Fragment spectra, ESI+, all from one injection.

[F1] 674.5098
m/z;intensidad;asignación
233.175;37.3;C12H25O4+
247.150;69.3;C19H19+
342.026;45.3;
571.502;46.7;
592.416;38.7;
592.575;53.3;
649.031;42.7;
664.670;41.3;
672.806;56.0;
674.516;100.0;C37H73NO7P+ precursor
Which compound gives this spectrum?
The ion is best explained as C37H73NO7P+. Eluted at 5.1 min.

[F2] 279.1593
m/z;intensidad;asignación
83.089;6.1;
121.028;12.9;C7H5O2+
149.023;100.0;C8H5O3+
150.031;6.1;
167.039;10.2;
203.949;9.1;
205.084;12.6;
219.101;7.6;C13H15O3+ loss of C3H8O
255.012;7.0;
258.100;7.6;
Identity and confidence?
C16H23O4+; most likely C16H22O4 as [M+H]+. No structure assigned. Eluted at 6.1 min.
Ranked candidates for C16H22O4 [M+H]+: Diisobutyl phthalate, CC(C)COC(=O)c1ccccc1C(=O)OCC(C)C: 0.13; Dibutyl phthalate, CCCCOC(=O)c1ccccc1C(=O)OCCCC: 0.04; Octyl hydrogen phthalate, CCCCCCCCOC(=O)c1ccccc1C(=O)O: 0.04; something else: 0.79

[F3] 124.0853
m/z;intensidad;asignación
83.061;4.4;C4H7N2+ loss of C2H3N
107.061;4.0;C6H7N2+ loss of NH3
108.069;4.0;
124.087;100.0;C6H10N3+ precursor
What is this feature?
The ion is C6H10N3+. Eluted at 7.5 min.

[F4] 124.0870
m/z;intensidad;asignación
83.060;2.2;C4H7N2+ loss of C2H3N
84.057;0.7;C3H6N3+ loss of C3H4
84.082;1.1;C5H10N+ loss of CN2
101.134;1.3;
124.087;100.0;C6H10N3+ precursor
Annotation?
The ion is C6H10N3+. Eluted at 9.5 min.

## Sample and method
MS platform: impact
Run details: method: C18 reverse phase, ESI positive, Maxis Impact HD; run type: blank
Study: Malawi Legume Study
Keywords: Stool, metabolomics
Repository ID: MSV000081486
